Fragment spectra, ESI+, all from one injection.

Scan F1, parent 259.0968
+++ >30%:
259.097 [C15H15O4+ precursor]
++ 5-30%:
229.050 [C13H9O4+ loss of C2H6] 227.070 [C14H11O3+ loss of CH4O] 201.055 [C12H9O3+ loss of C3H6O] 189.055 [C11H9O3+ loss of C4H6O] 230.054 217.049 [C12H9O4+ loss of C3H6] 205.050 [C11H9O4+ loss of C4H6]
+ <5%:
244.072 202.026 [C11H6O4+•] 213.054 [C13H9O3+ loss of C2H6O] 203.033 [C11H7O4+ loss of C4H8] 161.060 [C10H9O2+ loss of C5H6O2] 228.075
Composition C15H15O4+; not identified further. Class: Coumarins and derivatives. Estimated probability 1.00. Eluted at 3.8 min.

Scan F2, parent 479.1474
+++ >30%:
251.069 [C14H12NaO3+]
++ 5-30%:
269.079 [C14H14NaO4+] 252.070 251.128 289.047 [C16H10NaO4+] 229.088 230.088 281.171
+ <5%:
297.176
Composition C28H24NaO6+; not identified further. Estimated probability 0.99. Eluted at 3.7 min.

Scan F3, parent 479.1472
+++ >30%:
251.069 [C16H11O3+]
++ 5-30%:
252.074 269.078 [C14H14NaO4+] 237.146 151.076 [C9H11O2+]
+ <5%:
259.097 [C15H15O4+] 270.082 253.082
Composition C28H24NaO6+; not identified further. Estimated probability 0.99. Eluted at 4.3 min.

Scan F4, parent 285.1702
+++ >30%:
285.171 [C15H25O5+ precursor] 147.116 [C11H15+] 165.128 [C11H17O+]
++ 5-30%:
123.117 [C9H15+] 81.070 [C6H9+] 119.088 166.133 105.070 [C8H9+] 229.087 95.086 [C7H11+]
+ <5%:
229.143 [C12H21O4+ loss of C3H4O] 193.122 [C12H17O2+ loss of C3H8O3] 79.054 [C6H7+] 121.101 [C9H13+]
Composition C15H25O5+; not identified further. Estimated probability 0.96. Eluted at 3.7 min.
Structure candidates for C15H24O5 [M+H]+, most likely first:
- CC(=O)OCCC(=O)C1(C)CC(OC(C)=O)CC1(C)C, p=0.19
- CC(=O)OCCC12OC1(C)CC(OC(C)=O)CC2(C)C, p=0.16
- CCC1(CC(=O)OC)CCC(CCOC(C)=O)CC1=O, p=0.10
- none of these, p=0.55

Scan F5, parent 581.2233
+++ >30%:
163.038 [C9H7O3+] 153.127 [C10H17O+] 271.059 [C15H11O5+] 351.216 [C20H31O5+]
++ 5-30%:
135.117 [C10H15+] 297.149 [C19H21O3+] 154.131 350.140 352.217 315.159 [C19H23O4+] 175.037 93.069 [C7H9+] 272.064 349.142
Likely formula C28H36O13 ([M+H]+, ion C28H37O13+). Estimated probability 0.92. Eluted at 4.1 min.

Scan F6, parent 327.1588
+++ >30%:
327.161
++ 5-30%:
271.096 [C16H15O4+ loss of C4H8] 239.070 [C15H11O3+ loss of C5H12O] 297.112 [C18H17O4+ loss of C2H6] 285.114 259.098 255.064 203.034 [C11H7O4+] 213.053 183.078 253.084 241.054 256.069 217.051
Likely formula C20H22O4 ([M+H]+, ion C20H23O4+). Estimated probability 0.96. Eluted at 3.6 min.
Structure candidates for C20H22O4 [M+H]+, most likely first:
- Dentatin, C=CC(C)(C)c1c2c(c(OC)c3ccc(=O)oc13)C=CC(C)(C)O2, p=0.29
- C=CC(C)(C)c1c(OC)c2c(c3ccc(=O)oc13)OC(C)(C)C=C2, p=0.17
- none of these, p=0.54

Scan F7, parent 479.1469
+++ >30%:
251.069 [C16H11O3+]
++ 5-30%:
269.078 [C14H14NaO4+] 252.070
+ <5%:
477.227 133.100 [C10H13+]
Composition C28H24NaO6+; not identified further. Estimated probability 0.99. Eluted at 3.8 min.

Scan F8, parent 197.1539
+++ >30%:
179.143 [C12H19O+ loss of H2O] 161.133 [C12H17+ loss of 2 H2O] 95.086 [C7H11+] 197.154 [C12H21O2+ precursor] 81.070 [C6H9+] 137.133 [C10H17+ loss of C2H4O2]
++ 5-30%:
119.086 [C9H11+ loss of C3H10O2] 133.101 [C10H13+ loss of C2H8O2] 135.116 [C10H15+ loss of C2H6O2] 83.085 [C6H11+] 97.066 123.082 105.069 [C8H9+ loss of C4H12O2] 121.103
Composition C12H21O2+; not identified further. Estimated probability 1.00. Eluted at 4.3 min.

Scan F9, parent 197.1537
+++ >30%:
179.143 [C12H19O+ loss of H2O] 161.132 [C12H17+ loss of 2 H2O] 197.154 [C12H21O2+ precursor] 95.085 [C7H11+]
++ 5-30%:
137.133 [C10H17+ loss of C2H4O2] 81.069 [C6H9+] 119.085 [C9H11+ loss of C3H10O2] 83.085 [C6H11+] 133.101 [C10H13+ loss of C2H8O2] 135.116 [C10H15+ loss of C2H6O2] 180.146 121.100 [C9H13+ loss of C3H8O2] 85.064 [C5H9O+] 105.070 [C8H9+ loss of C4H12O2]
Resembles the [M+H-H2O]+ spectrum of 3-hydroxylauric acid (CCCCCCCCCC(O)CC(=O)O, m/z 199.1693); the precursor differs by -H2. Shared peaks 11, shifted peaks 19. Ion formula C12H21O2+. The link is tentative. Eluted at 4.3 min.

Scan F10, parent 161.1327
+++ >30%:
161.132 [C12H17+ precursor]
++ 5-30%:
119.086 [C9H11+ loss of C3H6] 133.101 [C10H13+ loss of C2H4] 105.070 [C8H9+ loss of C4H8]
+ <5%:
91.054 [C7H7+ loss of C5H10] 93.070 [C7H9+ loss of C5H8] 120.090 107.085 [C8H11+ loss of C4H6] 117.066 95.088 131.086 [C10H11+ loss of C2H6] 79.054 [C6H7+ loss of C6H10] 132.097 99.042
Composition C12H17+; not identified further. Possibly formed in the source. Estimated probability 0.99. Eluted at 4.3 min.

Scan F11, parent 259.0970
+++ >30%:
259.097 [C15H15O4+ precursor]
++ 5-30%:
229.049 [C13H9O4+ loss of C2H6] 227.070 [C14H11O3+ loss of CH4O] 217.050 [C12H9O4+ loss of C3H6] 205.050 [C11H9O4+ loss of C4H6] 189.056 201.056
+ <5%:
244.073 [C14H12O4+•] 230.052 213.054 [C13H9O3+ loss of C2H6O] 243.064 [C14H11O4+ loss of CH4] 202.087 218.054 226.064
Likely formula C15H14O4 ([M+H]+, ion C15H15O4+). Estimated probability 0.90. Eluted at 3.8 min.
Structure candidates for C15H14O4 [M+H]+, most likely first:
- Xanthoxyletin, COc1c2c(cc3oc(=O)ccc13)OC(C)(C)C=C2, p=0.24
- 5-Methoxyseselin, COc1cc2c(c3oc(=O)ccc13)C=CC(C)(C)O2, p=0.07
- none of these, p=0.69

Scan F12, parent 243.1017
+++ >30%:
243.102 [C15H15O3+ precursor] 189.054 [C11H9O3+ loss of C4H6] 131.050 [C9H7O+]
++ 5-30%:
175.039 [C10H7O3+ loss of C5H8] 201.054 [C12H9O3+ loss of C3H6] 159.044 [C10H7O2+ loss of C5H8O] 173.060 [C11H9O2+ loss of C4H6O] 224.202 187.038 190.057 202.057 145.063 128.061 132.051
Composition C15H15O3+; not identified further. Class: Coumarins and derivatives. Estimated probability 1.00. Eluted at 4.5 min.

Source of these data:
Sample origin: Citrus sinensis
Acquired on: maXis 4G
Preparation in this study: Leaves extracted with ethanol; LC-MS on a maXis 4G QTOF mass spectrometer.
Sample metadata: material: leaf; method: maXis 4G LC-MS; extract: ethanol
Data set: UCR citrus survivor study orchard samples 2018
